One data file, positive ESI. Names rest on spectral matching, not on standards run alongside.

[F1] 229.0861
229.0862 ... 100 "C14H13O3+ (precursor)"
175.0393 ... 16 "C10H7O3+"
187.0410 ... 10
214.0626 ... 9
131.0493 ... 6 "C9H7O+"
176.0434 ... 5
213.0516 ... 4
159.0440 ... 4 "C10H7O2+"
187.0734 ... 3
144.0564 ... 2
Result: Ion C14H13O3+, likely [M+H]+ of C14H12O3; structure open. RT = 162 s.
Ranked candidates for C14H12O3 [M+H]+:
  Seselin, CC1(C)C=Cc2c(ccc3ccc(=O)oc23)O1: 19%
  Xanthyletin, CC1(C)C=Cc2cc3ccc(=O)oc3cc2O1: 11%
  something else: 70%

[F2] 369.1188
207.0654 ... 100 "C11H11O4+"
175.0401 ... 28 "C10H7O3+"
369.1181 ... 23 "C17H21O9+ (precursor)"
147.0451 ... 18 "C9H7O2+"
351.1064 ... 17 "C17H19O8+"
208.0693 ... 14
119.0482 ... 10 "C8H7O+"
356.0677 ... 4
Result: The ion is C17H21O9+. Class: Cinnamic acids and derivatives. RT = 167 s

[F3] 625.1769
317.0659 ... 100 "C16H13O7+"
622.0287 ... 28
318.0690 ... 15
302.0406 ... 8
479.1157 ... 8 "C22H23O12+"
319.0745 ... 5
129.0565 ... 5
145.0506 ... 5 "C6H9O4+"
177.0524 ... 5
207.0613 ... 4
Result: C28H32O16, [M+H]+: isorhamnetin-3-O-rutinoside or an isomer (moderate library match). COc1cc(-c2oc3cc(O)cc(O)c3c(=O)c2OC2OC(COC3OC(C)C(O)C(O)C3O)C(O)C(O)C2O)ccc1O The spectrum does not separate it from Isorhamnetin 3-O-neohesperidoside (COc1cc(-c2oc3cc(O)cc(O)c3c(=O)c2OC2OC(CO)C(O)C(O)C2OC2OC(C)C(O)C(O)C2O)ccc1O). RT = 170 s

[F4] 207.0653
207.0670 ... 100 "C11H11O4+ (precursor)"
175.0396 ... 51 "C10H7O3+"
119.0506 ... 28 "C8H7O+"
147.0432 ... 22 "C9H7O2+"
91.0546 ... 19 "C7H7+"
179.0694 ... 9 "C10H11O3+"
149.0249 ... 6 "C8H5O3+"
162.0300 ... 5
148.0480 ... 5
93.0703 ... 5 "C7H9+"
Result: The ion is C11H11O4+. Possibly formed in the source. RT = 176 s

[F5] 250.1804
250.1809 ... 100 "C15H24NO2+ (precursor)"
136.1112 ... 24 "C9H14N+"
181.1099 ... 23
182.1174 ... 15 "C10H16NO2+"
166.0878 ... 15 "C9H12NO2+"
81.0705 ... 4 "C6H9+"
93.0678 ... 3
137.1149 ... 3
120.0830 ... 3
107.0858 ... 3 "C8H11+"
Result: Ion C15H24NO2+, likely [M+H]+ of C15H23NO2; structure open. RT = 179 s

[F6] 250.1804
250.1809 ... 100 "C15H24NO2+ (precursor)"
136.1128 ... 25 "C9H14N+"
166.0873 ... 19 "C9H12NO2+"
182.1178 ... 19 "C10H16NO2+"
181.1091 ... 18
116.0725 ... 3
127.0395 ... 3
168.1026 ... 3 "C9H14NO2+"
137.1176 ... 2
183.1283 ... 2
Result: Ion C15H24NO2+, likely [M+H]+ of C15H23NO2; structure open. RT = 180 s

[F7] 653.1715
347.0765 ... 100 "C17H15O8+"
348.0792 ... 17
332.0526 ... 12
653.1702 ... 10 "C29H33O17+ (precursor)"
127.0393 ... 8 "C6H7O3+"
145.0491 ... 6 "C6H9O4+"
Result: The ion is C29H33O17+. RT = 186 s

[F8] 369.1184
207.0658 ... 100 "C11H11O4+"
351.1118 ... 26
175.0365 ... 26
369.1186 ... 17 "C17H21O9+ (precursor)"
147.0428 ... 12
119.0470 ... 7
237.0190 ... 6
109.0322 ... 6
351.0774 ... 6
119.0623 ... 6
Result: The ion is C17H21O9+. Possibly formed in the source. RT = 187 s

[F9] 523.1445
207.0655 ... 100 "C11H11O4+"
369.1186 ... 19 "C17H21O9+"
175.0390 ... 18 "C10H7O3+"
208.0674 ... 11
147.0442 ... 6 "C9H7O2+"
370.1197 ... 4
Result: Ion C24H27O13+, likely [M+H]+ of C24H26O13; structure open. RT = 188 s

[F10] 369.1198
207.0654 ... 100 "C11H11O4+"
175.0410 ... 40
351.1136 ... 29
147.0458 ... 21 "C9H7O2+"
177.0566 ... 14
208.0730 ... 13
119.0476 ... 10
233.9794 ... 8
367.1410 ... 8
179.0713 ... 7 "C10H11O3+"
Result: Ion C17H21O9+, likely [M+H]+ of C17H20O9; structure open. RT = 190 s

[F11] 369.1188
207.0653 ... 100 "C11H11O4+"
369.1174 ... 36 "C17H21O9+ (precursor)"
175.0389 ... 22 "C10H7O3+"
351.1080 ... 14 "C17H19O8+"
147.0444 ... 12 "C9H7O2+"
208.0714 ... 9
119.0488 ... 7 "C8H7O+"
352.1103 ... 5
167.0718 ... 4 "C9H11O3+"
Result: The ion is C17H21O9+. RT = 190 s

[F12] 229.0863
229.0863 ... 100 "C14H13O3+ (precursor)"
175.0381 ... 13 "C10H7O3+"
187.0379 ... 6 "C11H7O3+"
213.0528 ... 4
159.0457 ... 3 "C10H7O2+"
131.0479 ... 2
147.0446 ... 2 "C9H7O2+"
201.0517 ... 2
185.0598 ... 2 "C12H9O2+"
214.0638 ... 2
Result: Ion C14H13O3+, likely [M+H]+ of C14H12O3; structure open. RT = 195 s.
Ranked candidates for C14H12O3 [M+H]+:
  Seselin, CC1(C)C=Cc2c(ccc3ccc(=O)oc23)O1: 19%
  Xanthyletin, CC1(C)C=Cc2cc3ccc(=O)oc3cc2O1: 11%
  something else: 70%

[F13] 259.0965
259.0953 ... 100 "C15H15O4+ (precursor)"
229.0506 ... 14 "C13H9O4+"
217.0507 ... 10 "C12H9O4+"
205.0493 ... 8 "C11H9O4+"
227.0699 ... 7 "C14H11O3+"
244.0718 ... 5
187.0372 ... 4
189.0516 ... 4
115.0550 ... 4 "C9H7+"
228.0755 ... 3
Result: The ion is C15H15O4+. RT = 197 s

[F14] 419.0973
105.0337 ... 100 "C7H5O+"
297.0598 ... 16 "C13H13O8+"
279.0507 ... 15 "C13H11O7+"
251.0559 ... 14 "C12H11O6+"
401.0878 ... 10 "C20H17O9+"
123.0430 ... 9 "C7H7O2+"
106.0377 ... 6
383.0767 ... 6 "C20H15O8+"
Result: The ion is C20H19O10+. RT = 198 s

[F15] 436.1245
105.0344 ... 100 "C7H5O+"
279.0547 ... 29
297.0584 ... 23 "C13H13O8+"
251.0558 ... 21 "C12H11O6+"
401.0860 ... 17 "C20H17O9+"
106.0368 ... 11
383.0729 ... 11
123.0446 ... 8 "C7H7O2+"
280.0509 ... 5
402.0899 ... 5
Result: Ion C20H22NO10+, likely [M+NH4]+ of C20H18O10; structure open. RT = 199 s.
Ranked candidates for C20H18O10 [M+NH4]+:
  O=C(OC(C(=O)O)C(O)C(O)C(OC(=O)c1ccccc1)C(=O)O)c1ccccc1 (in silico): 14%
  O=C(OC(C(=O)O)C(O)C(OC(=O)c1ccccc1)C(O)C(=O)O)c1ccccc1 (in silico): 4%
  something else: 82%

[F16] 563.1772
207.0653 ... 100 "C11H11O4+"
175.0395 ... 23 "C10H7O3+"
369.1170 ... 14 "C17H21O9+"
208.0692 ... 12
147.0436 ... 7 "C9H7O2+"
351.1065 ... 6 "C17H19O8+"
Result: Ion C27H31O13+, likely [M+H]+ of C27H30O13; structure open. RT = 204 s

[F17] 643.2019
355.1173 ... 100 "C20H19O6+"
337.1063 ... 79 "C20H17O5+"
305.0782 ... 37
137.0613 ... 28 "C8H9O2+"
338.1096 ... 26
201.0549 ... 25 "C12H9O3+"
325.1075 ... 24 "C19H17O5+"
517.1666 ... 24
356.1255 ... 16
487.1596 ... 12 "C25H27O10+"
Result: The ion is C32H35O14+. RT = 205 s

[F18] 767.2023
317.0662 ... 100 "C16H13O7+"
127.0385 ... 20 "C6H7O3+"
767.2064 ... 17 "C34H39O20+ (precursor)"
318.0670 ... 16
271.0782 ... 15 "C19H11O2+"
145.0500 ... 14 "C6H9O4+"
289.0908 ... 14 "C12H17O8+"
307.1069 ... 5
Result: The ion is C34H39O20+. RT = 209 s

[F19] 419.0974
105.0338 ... 100 "C7H5O+"
251.0537 ... 14 "C12H11O6+"
297.0636 ... 11 "C13H13O8+"
383.0755 ... 8 "C20H15O8+"
123.0424 ... 7
401.0921 ... 6
279.0503 ... 5 "C13H11O7+"
Result: The ion is C20H19O10+. RT = 210 s

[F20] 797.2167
347.0762 ... 100 "C17H15O8+"
127.0386 ... 26 "C6H7O3+"
797.2067 ... 19 "C35H41O21+ (precursor)"
348.0812 ... 15
145.0487 ... 15 "C6H9O4+"
289.0896 ... 11
307.1049 ... 10 "C12H19O9+"
332.0547 ... 10
271.0821 ... 8 "C12H15O7+"
97.0297 ... 6 "C5H5O2+"
Result: The ion is C35H41O21+. RT = 211 s

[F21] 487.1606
325.1069 ... 100 "C19H17O5+"
293.0818 ... 26 "C18H13O4+"
177.0551 ... 26 "C10H9O3+"
487.1580 ... 25 "C25H27O10+ (precursor)"
307.0977 ... 21 "C19H15O4+"
292.0744 ... 17
326.1108 ... 17
265.0868 ... 15 "C17H13O3+"
469.1468 ... 15 "C25H25O9+"
233.0583 ... 14 "C16H9O2+"
Result: The ion is C25H27O10+. RT = 213 s

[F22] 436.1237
105.0333 ... 100 "C7H5O+"
383.0775 ... 40 "C20H15O8+"
297.0608 ... 10 "C13H13O8+"
279.0503 ... 8 "C13H11O7+"
384.0804 ... 7
251.0551 ... 5 "C12H11O6+"
401.0812 ... 5
106.0366 ... 5
123.0425 ... 4
269.0732 ... 4
Result: Ion C20H22NO10+, likely [M+NH4]+ of C20H18O10; structure open. RT = 221 s.
Ranked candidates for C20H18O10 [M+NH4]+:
  O=C(OC(C(=O)O)C(O)C(O)C(OC(=O)c1ccccc1)C(=O)O)c1ccccc1 (in silico): 14%
  O=C(OC(C(=O)O)C(O)C(OC(=O)c1ccccc1)C(O)C(=O)O)c1ccccc1 (in silico): 4%
  something else: 82%

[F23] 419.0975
105.0334 ... 100 "C7H5O+"
297.0581 ... 16
251.0566 ... 11 "C12H11O6+"
106.0368 ... 11
123.0428 ... 9 "C7H7O2+"
279.0492 ... 6 "C13H11O7+"
383.0758 ... 5 "C20H15O8+"
Result: The ion is C20H19O10+. Class: Organooxygen compounds. RT = 230 s

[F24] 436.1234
105.0336 ... 100 "C7H5O+"
297.0621 ... 35 "C13H13O8+"
383.0779 ... 15 "C20H15O8+"
279.0471 ... 12
251.0506 ... 10
401.0884 ... 10 "C20H17O9+"
106.0368 ... 8
269.0645 ... 8 "C12H13O7+"
123.0464 ... 7
280.0521 ... 6
Result: Ion C20H22NO10+, likely [M+NH4]+ of C20H18O10; structure open. RT = 230 s.
Ranked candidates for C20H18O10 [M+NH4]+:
  O=C(OC(C(=O)O)C(O)C(O)C(OC(=O)c1ccccc1)C(=O)O)c1ccccc1 (in silico): 14%
  O=C(OC(C(=O)O)C(O)C(OC(=O)c1ccccc1)C(O)C(=O)O)c1ccccc1 (in silico): 4%
  something else: 82%

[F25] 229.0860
229.0869 ... 100 "C14H13O3+ (precursor)"
175.0379 ... 11 "C10H7O3+"
213.0561 ... 4 "C13H9O3+"
187.0388 ... 3 "C11H7O3+"
214.0657 ... 2
131.0498 ... 2 "C9H7O+"
211.0715 ... 2
201.0934 ... 1
159.0466 ... 1
176.0483 ... 1
Result: Ion C14H13O3+, likely [M+H]+ of C14H12O3; structure open. RT = 232 s.
Ranked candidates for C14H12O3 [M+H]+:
  Seselin, CC1(C)C=Cc2c(ccc3ccc(=O)oc23)O1: 19%
  Xanthyletin, CC1(C)C=Cc2cc3ccc(=O)oc3cc2O1: 11%
  something else: 70%

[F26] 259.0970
259.0965 ... 100 "C15H15O4+ (precursor)"
229.0510 ... 17 "C13H9O4+"
205.0482 ... 9 "C11H9O4+"
227.0727 ... 6 "C14H11O3+"
217.0468 ... 4
201.0520 ... 3
244.0764 ... 3
228.0727 ... 3
199.0773 ... 2 "C13H11O2+"
189.0542 ... 2 "C11H9O3+"
Result: Ion C15H15O4+, likely [M+H]+ of C15H14O4; structure open. RT = 233 s.
Ranked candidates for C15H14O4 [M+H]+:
  Xanthoxyletin, COc1c2c(cc3oc(=O)ccc13)OC(C)(C)C=C2: 24%
  5-Methoxyseselin, COc1cc2c(c3oc(=O)ccc13)C=CC(C)(C)O2: 7%
  something else: 69%

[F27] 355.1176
337.1064 ... 100 "C20H17O5+"
305.0809 ... 71 "C19H13O4+"
325.1035 ... 43
290.0535 ... 41
201.0538 ... 40 "C12H9O3+"
293.0800 ... 40 "C18H13O4+"
137.0595 ... 39 "C8H9O2+"
355.1198 ... 28 "C20H19O6+ (precursor)"
262.0696 ... 26
265.0823 ... 22
Result: The ion is C20H19O6+. RT = 241 s

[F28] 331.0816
331.0811 ... 100 "C17H15O7+ (precursor)"
316.0567 ... 93
149.0610 ... 54 "C9H9O2+"
273.0404 ... 14 "C14H9O6+"
317.0630 ... 14
301.0361 ... 12 "C15H9O7+"
309.0757 ... 9
302.0336 ... 9
186.0166 ... 8
245.0480 ... 8
Result: The ion is C17H15O7+. RT = 256 s

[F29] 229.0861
229.0862 ... 100 "C14H13O3+ (precursor)"
175.0391 ... 12 "C10H7O3+"
213.0557 ... 5 "C13H9O3+"
187.0381 ... 4 "C11H7O3+"
214.0646 ... 3
131.0490 ... 3 "C9H7O+"
176.0420 ... 1
129.0701 ... 1 "C10H9+"
159.0444 ... 1 "C10H7O2+"
187.0738 ... 1
Result: The ion is C14H13O3+. RT = 263 s

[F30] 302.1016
302.1027 ... 100 "C16H16NO5+ (precursor)"
287.0806 ... 27
269.0689 ... 24
241.0728 ... 20
244.0604 ... 7 "C13H10NO4+"
272.0632 ... 5
242.0735 ... 4
259.0981 ... 4 "C15H15O4+"
286.0932 ... 4
286.1518 ... 4
Result: Ion C16H16NO5+, likely [M+H]+ of C16H15NO5; structure open. RT = 264 s.
Ranked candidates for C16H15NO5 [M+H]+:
  10-hydroxy-1,2,3-trimethoxyacridin-9-one, COc1cc2c(c(OC)c1OC)c(=O)c1ccccc1n2O: 14%
  1,3-dihydroxy-2,4-dimethoxy-10-methylacridin-9-one, COc1c(O)c(OC)c2c(c1O)c(=O)c1ccccc1n2C: 7%
  grandisine I, COc1cc(O)c2c(=O)c3ccc(OC)c(O)c3n(C)c2c1: 5%
  something else: 74%

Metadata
Sample origin: Citrus sinensis
Instrument: maXis 4G
Preparation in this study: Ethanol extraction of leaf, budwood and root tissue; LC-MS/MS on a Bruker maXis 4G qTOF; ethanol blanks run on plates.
Sample metadata: extract: ethanol; disease rating: 2.5; genotype: rootstock Swingle; setting: orchard grove; strain: Valencia scion; material: Budwood
Title: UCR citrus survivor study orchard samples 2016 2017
